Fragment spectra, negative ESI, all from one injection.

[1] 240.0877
67.0190:94 C4H3O-|69.0346:55 C4H5O-|82.0298:38|124.0405:114 C6H6NO2-
128.0354:80 C5H6NO3-|137.0486:42|139.0039:118|150.0558:84 C8H8NO2- (loss of C3H6O3)
152.0354:378 C7H6NO3- (loss of C4H8O2)|152.0705:41|152.1085:72 C9H14NO- (loss of C2O4)|163.0639:99
178.0510:642 C9H8NO3- (loss of C2H6O2)|178.0867:214 C10H12NO2- (loss of CH2O3)|196.0269:209|196.0615:1000 C9H10NO4- (loss of C2H4O)
202.0788:292|240.0880:232 precursor
Identity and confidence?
Ion C11H14NO5-, likely [M-H]- of C11H15NO5; structure open.

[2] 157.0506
69.0346:43 C4H5O- (loss of C3H4O3)|113.0609:1000 C6H9O2- (loss of CO2)|157.0507:671 precursor
What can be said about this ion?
Ion C7H9O4-, likely [M-H]- of C7H10O4; structure open.
Candidates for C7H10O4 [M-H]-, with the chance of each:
- 0.10 4,5-dimethyl-2-oxooxolane-3-carboxylic acid, CC1OC(=O)C(C(=O)O)C1C
- 0.05 2,3-dimethyl-5-oxooxolane-3-carboxylic acid, CC1OC(=O)CC1(C)C(=O)O
- 0.05 2,4-dimethyl-5-oxotetrahydrofuran-3-carboxylic acid, CC1OC(=O)C(C)C1C(=O)O
- 0.03 3,5-dimethyl-2-oxooxolane-3-carboxylic acid, CC1CC(C)(C(=O)O)C(=O)O1
- 0.77 none of these

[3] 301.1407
102.0561:85 C4H8NO2-|128.0354:165 C5H6NO3-|171.1503:106 C9H19N2O-|172.0979:142 C8H14NO3-
223.1087:148 C11H15N2O3- (loss of C2H6O3)|257.1506:97 C12H21N2O4- (loss of CO2)|301.1403:1000 precursor
Best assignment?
Ion C13H21N2O6-, likely [M-H]- of C13H22N2O6; structure open.
Candidates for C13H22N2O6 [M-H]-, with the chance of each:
- 0.15 2-(6-acetamidohexanoylamino)pentanedioic acid, CC(=O)NCCCCCC(=O)NC(CCC(=O)O)C(=O)O
- 0.04 CC(=O)NC(CC(C)C)C(=O)NC(CCC(=O)O)C(=O)O (in silico)
- 0.03 CCC(C)C(NC(C)=O)C(=O)NC(CCC(=O)O)C(=O)O (in silico)
- 0.78 none of these

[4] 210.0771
94.0299:117 C5H4NO-|124.0405:1000 C6H6NO2- (loss of C4H6O2)|202.0788:104|210.0772:674 precursor
What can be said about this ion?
Ion C10H12NO4-, likely [M-H]- of C10H13NO4; structure open.

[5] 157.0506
69.0346:50 C4H5O- (loss of C3H4O3)|113.0609:1000 C6H9O2- (loss of CO2)|157.0507:640 precursor
Best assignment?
Ion C7H9O4-, likely [M-H]- of C7H10O4; structure open.
Candidates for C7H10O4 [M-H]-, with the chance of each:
- 0.10 4,5-dimethyl-2-oxooxolane-3-carboxylic acid, CC1OC(=O)C(C(=O)O)C1C
- 0.05 2,3-dimethyl-5-oxooxolane-3-carboxylic acid, CC1OC(=O)CC1(C)C(=O)O
- 0.05 2,4-dimethyl-5-oxotetrahydrofuran-3-carboxylic acid, CC1OC(=O)C(C)C1C(=O)O
- 0.03 3,5-dimethyl-2-oxooxolane-3-carboxylic acid, CC1CC(C)(C(=O)O)C(=O)O1
- 0.77 none of these

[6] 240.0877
163.0641:951 C9H9NO2-•|178.0876:853 C10H12NO2- (loss of CH2O3)|196.0617:659 C9H10NO4- (loss of C2H4O)|202.0788:392
240.0884:1000 precursor
Annotation?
Ion C11H14NO5-, likely [M-H]- of C11H15NO5; structure open.

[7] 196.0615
66.0350:204 C4H4N-|80.9652:181|94.0300:243 C5H4NO-|108.0456:167 C6H6NO- (loss of C3H4O3)
134.0613:411 C8H8NO- (loss of CH2O3)|137.0484:1000 C7H7NO2-•|152.0356:395 C7H6NO3- (loss of C2H4O)|196.0616:588 precursor
What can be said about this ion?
Composition C9H10NO4-; not identified further.

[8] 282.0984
122.0614:411 C7H8NO-|148.0770:323 C9H10NO-|166.0875:248 C9H12NO2-|176.0718:226 C10H10NO2-
202.0788:266|220.0981:218 C12H14NO3- (loss of CH2O3)|282.0989:1000 precursor
Annotation?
Ion C13H16NO6-, likely [M-H]- of C13H17NO6; structure open.

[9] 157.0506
69.0346:58 C4H5O- (loss of C3H4O3)|113.0609:1000 C6H9O2- (loss of CO2)|157.0507:673 precursor
Identity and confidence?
Ion C7H9O4-, likely [M-H]- of C7H10O4; structure open.
Candidates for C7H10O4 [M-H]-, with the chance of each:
- 0.10 4,5-dimethyl-2-oxooxolane-3-carboxylic acid, CC1OC(=O)C(C(=O)O)C1C
- 0.05 2,3-dimethyl-5-oxooxolane-3-carboxylic acid, CC1OC(=O)CC1(C)C(=O)O
- 0.05 2,4-dimethyl-5-oxotetrahydrofuran-3-carboxylic acid, CC1OC(=O)C(C)C1C(=O)O
- 0.03 3,5-dimethyl-2-oxooxolane-3-carboxylic acid, CC1CC(C)(C(=O)O)C(=O)O1
- 0.77 none of these

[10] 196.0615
66.0350:117 C4H4N-|69.0346:147 C4H5O-|80.9651:145|128.0354:227 C5H6NO3- (loss of C4H4O)
134.0612:215 C8H8NO- (loss of CH2O3)|152.0353:544 C7H6NO3- (loss of C2H4O)|196.0615:1000 precursor
Best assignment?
Composition C9H10NO4-; not identified further.

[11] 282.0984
108.0456:100 C6H6NO-|122.0613:637 C7H8NO-|148.0769:573 C9H10NO-|166.0874:309 C9H12NO2-
176.0717:172 C10H10NO2-|202.0788:155|220.0980:167 C12H14NO3- (loss of CH2O3)|238.0719:211 C11H12NO5- (loss of C2H4O)
264.0879:131 C13H14NO5- (loss of H2O)|282.0985:1000 precursor
Best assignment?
Ion C13H16NO6-, likely [M-H]- of C13H17NO6; structure open.

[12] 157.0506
69.0346:39|113.0609:1000 C6H9O2- (loss of CO2)|157.0507:678 precursor
Annotation?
Ion C7H9O4-, likely [M-H]- of C7H10O4; structure open.
Candidates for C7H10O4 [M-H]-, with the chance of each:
- 0.10 4,5-dimethyl-2-oxooxolane-3-carboxylic acid, CC1OC(=O)C(C(=O)O)C1C
- 0.05 2,3-dimethyl-5-oxooxolane-3-carboxylic acid, CC1OC(=O)CC1(C)C(=O)O
- 0.05 2,4-dimethyl-5-oxotetrahydrofuran-3-carboxylic acid, CC1OC(=O)C(C)C1C(=O)O
- 0.03 3,5-dimethyl-2-oxooxolane-3-carboxylic acid, CC1CC(C)(C(=O)O)C(=O)O1
- 0.77 none of these

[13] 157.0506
69.0346:34|113.0609:1000 C6H9O2- (loss of CO2)|157.0506:730 precursor
Best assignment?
Ion C7H9O4-, likely [M-H]- of C7H10O4; structure open.
Candidates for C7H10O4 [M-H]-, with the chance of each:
- 0.10 4,5-dimethyl-2-oxooxolane-3-carboxylic acid, CC1OC(=O)C(C(=O)O)C1C
- 0.05 2,3-dimethyl-5-oxooxolane-3-carboxylic acid, CC1OC(=O)CC1(C)C(=O)O
- 0.05 2,4-dimethyl-5-oxotetrahydrofuran-3-carboxylic acid, CC1OC(=O)C(C)C1C(=O)O
- 0.03 3,5-dimethyl-2-oxooxolane-3-carboxylic acid, CC1CC(C)(C(=O)O)C(=O)O1
- 0.77 none of these

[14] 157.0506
69.0346:39|113.0610:1000 C6H9O2- (loss of CO2)|157.0508:646 precursor
Which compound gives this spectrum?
Ion C7H9O4-, likely [M-H]- of C7H10O4; structure open.
Candidates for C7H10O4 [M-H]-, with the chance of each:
- 0.10 4,5-dimethyl-2-oxooxolane-3-carboxylic acid, CC1OC(=O)C(C(=O)O)C1C
- 0.05 2,3-dimethyl-5-oxooxolane-3-carboxylic acid, CC1OC(=O)CC1(C)C(=O)O
- 0.05 2,4-dimethyl-5-oxotetrahydrofuran-3-carboxylic acid, CC1OC(=O)C(C)C1C(=O)O
- 0.03 3,5-dimethyl-2-oxooxolane-3-carboxylic acid, CC1CC(C)(C(=O)O)C(=O)O1
- 0.77 none of these

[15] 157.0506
69.0346:75 C4H5O- (loss of C3H4O3)|113.0609:1000 C6H9O2- (loss of CO2)|157.0507:297 precursor
Annotation?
Ion C7H9O4-, likely [M-H]- of C7H10O4; structure open.
Candidates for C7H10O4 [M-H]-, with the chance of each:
- 0.10 4,5-dimethyl-2-oxooxolane-3-carboxylic acid, CC1OC(=O)C(C(=O)O)C1C
- 0.05 2,3-dimethyl-5-oxooxolane-3-carboxylic acid, CC1OC(=O)CC1(C)C(=O)O
- 0.05 2,4-dimethyl-5-oxotetrahydrofuran-3-carboxylic acid, CC1OC(=O)C(C)C1C(=O)O
- 0.03 3,5-dimethyl-2-oxooxolane-3-carboxylic acid, CC1CC(C)(C(=O)O)C(=O)O1
- 0.77 none of these

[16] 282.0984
122.0615:764 C7H8NO-|148.0771:498 C9H10NO-|166.0877:515 C9H12NO2-|176.0722:347 C10H10NO2-
202.0788:268|220.0981:378 C12H14NO3- (loss of CH2O3)|282.0977:1000 precursor
Annotation?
Ion C13H16NO6-, likely [M-H]- of C13H17NO6; structure open.

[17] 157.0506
69.0345:72 C4H5O- (loss of C3H4O3)|113.0608:1000 C6H9O2- (loss of CO2)|157.0506:337 precursor
Identity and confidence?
Ion C7H9O4-, likely [M-H]- of C7H10O4; structure open.
Candidates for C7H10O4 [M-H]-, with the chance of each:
- 0.10 4,5-dimethyl-2-oxooxolane-3-carboxylic acid, CC1OC(=O)C(C(=O)O)C1C
- 0.05 2,3-dimethyl-5-oxooxolane-3-carboxylic acid, CC1OC(=O)CC1(C)C(=O)O
- 0.05 2,4-dimethyl-5-oxotetrahydrofuran-3-carboxylic acid, CC1OC(=O)C(C)C1C(=O)O
- 0.03 3,5-dimethyl-2-oxooxolane-3-carboxylic acid, CC1CC(C)(C(=O)O)C(=O)O1
- 0.77 none of these

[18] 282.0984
122.0613:530 C7H8NO-|148.0771:439 C9H10NO-|166.0875:321 C9H12NO2-|176.0719:264 C10H10NO2-
202.0788:222|220.0982:252 C12H14NO3- (loss of CH2O3)|238.0724:182 C11H12NO5- (loss of C2H4O)|282.0988:1000 precursor
Which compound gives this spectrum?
Ion C13H16NO6-, likely [M-H]- of C13H17NO6; structure open.

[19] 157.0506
69.0346:47 C4H5O- (loss of C3H4O3)|113.0611:1000 C6H9O2- (loss of CO2)|157.0509:653 precursor
Annotation?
Ion C7H9O4-, likely [M-H]- of C7H10O4; structure open.
Candidates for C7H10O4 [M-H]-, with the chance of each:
- 0.10 4,5-dimethyl-2-oxooxolane-3-carboxylic acid, CC1OC(=O)C(C(=O)O)C1C
- 0.05 2,3-dimethyl-5-oxooxolane-3-carboxylic acid, CC1OC(=O)CC1(C)C(=O)O
- 0.05 2,4-dimethyl-5-oxotetrahydrofuran-3-carboxylic acid, CC1OC(=O)C(C)C1C(=O)O
- 0.03 3,5-dimethyl-2-oxooxolane-3-carboxylic acid, CC1CC(C)(C(=O)O)C(=O)O1
- 0.77 none of these

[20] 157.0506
69.0346:78 C4H5O- (loss of C3H4O3)|113.0610:1000 C6H9O2- (loss of CO2)|157.0508:665 precursor
Annotation?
Ion C7H9O4-, likely [M-H]- of C7H10O4; structure open.
Candidates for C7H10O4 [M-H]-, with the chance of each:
- 0.10 4,5-dimethyl-2-oxooxolane-3-carboxylic acid, CC1OC(=O)C(C(=O)O)C1C
- 0.05 2,3-dimethyl-5-oxooxolane-3-carboxylic acid, CC1OC(=O)CC1(C)C(=O)O
- 0.05 2,4-dimethyl-5-oxotetrahydrofuran-3-carboxylic acid, CC1OC(=O)C(C)C1C(=O)O
- 0.03 3,5-dimethyl-2-oxooxolane-3-carboxylic acid, CC1CC(C)(C(=O)O)C(=O)O1
- 0.77 none of these
